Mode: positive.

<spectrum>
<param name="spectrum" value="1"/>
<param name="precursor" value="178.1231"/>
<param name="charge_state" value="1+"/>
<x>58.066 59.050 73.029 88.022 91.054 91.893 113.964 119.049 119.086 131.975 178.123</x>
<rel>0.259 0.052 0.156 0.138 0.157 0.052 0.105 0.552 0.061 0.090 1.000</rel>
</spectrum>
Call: The ion is C11H16NO+. (p = 1.00). RT 325 s.
Candidates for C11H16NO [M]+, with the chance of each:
trimethyl(phenacyl)azanium, C[N+](C)(C)CC(=O)c1ccccc1 0.26
(2-formylphenyl)methyl-trimethylazanium, C[N+](C)(C)Cc1ccccc1C=O 0.20
(3-formylphenyl)methyl-trimethylazanium, C[N+](C)(C)Cc1cccc(C=O)c1 0.13
[(E)-2-(4-hydroxyphenyl)ethenyl]-trimethylazanium, C[N+](C)(C)C=Cc1ccc(O)cc1 0.12
(4-formylphenyl)methyl-trimethylazanium, C[N+](C)(C)Cc1ccc(C=O)cc1 0.05
none of these 0.24
Assigned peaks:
m/z 58.066 C3H8N+
m/z 59.050 C3H7O+
m/z 91.054 C7H7+ (loss of C4H9NO)
m/z 119.049 C8H7O+ (loss of C3H9N)
m/z 119.086 C9H11+ (loss of C2H5NO)
m/z 178.123 precursor

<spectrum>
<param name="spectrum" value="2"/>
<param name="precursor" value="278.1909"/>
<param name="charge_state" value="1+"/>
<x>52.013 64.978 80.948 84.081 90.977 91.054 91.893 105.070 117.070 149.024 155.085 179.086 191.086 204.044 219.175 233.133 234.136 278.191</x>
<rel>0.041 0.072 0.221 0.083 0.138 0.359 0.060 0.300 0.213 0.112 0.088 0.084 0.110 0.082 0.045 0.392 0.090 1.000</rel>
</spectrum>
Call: The ion is C20H24N+. Likely class: Dibenzocycloheptenes. (p = 1.00). RT 327 s.
Assigned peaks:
m/z 84.081 C5H10N+
m/z 91.054 C7H7+
m/z 105.070 C8H9+
m/z 117.070 C9H9+
m/z 155.085 C12H11+
m/z 179.086 C14H11+ (loss of C6H13N)
m/z 191.086 C15H11+ (loss of C5H13N)
m/z 233.133 C18H17+ (loss of C2H7N)
m/z 278.191 precursor

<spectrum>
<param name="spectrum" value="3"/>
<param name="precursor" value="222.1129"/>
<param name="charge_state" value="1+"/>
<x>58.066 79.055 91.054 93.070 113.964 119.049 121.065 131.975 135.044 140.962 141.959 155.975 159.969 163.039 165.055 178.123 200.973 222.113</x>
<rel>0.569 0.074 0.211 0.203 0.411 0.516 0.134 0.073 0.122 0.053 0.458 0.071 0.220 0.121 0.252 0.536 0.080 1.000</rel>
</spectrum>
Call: The ion is C12H16NO3+. (p = 1.00). RT 333 s.
Assigned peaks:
m/z 58.066 C3H8N+
m/z 79.055 C6H7+
m/z 91.054 C7H7+
m/z 93.070 C7H9+
m/z 119.049 C8H7O+
m/z 121.065 C8H9O+
m/z 135.044 C8H7O2+ (loss of C4H9NO)
m/z 163.039 C9H7O3+ (loss of C3H9N)
m/z 165.055 C9H9O3+ (loss of C3H7N)
m/z 178.123 C11H16NO+ (loss of CO2)
m/z 222.113 precursor

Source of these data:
Acquired on: Q Exactive
Study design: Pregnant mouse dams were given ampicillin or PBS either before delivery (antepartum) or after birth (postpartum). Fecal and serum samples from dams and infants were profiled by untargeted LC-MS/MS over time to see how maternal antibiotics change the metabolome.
Sample: method: C18 positive mode DDA Q Exactive; run type: pooled QC
Data set: Maternal Infant Mouse Antibiotics
Tags: antibiotics, milk
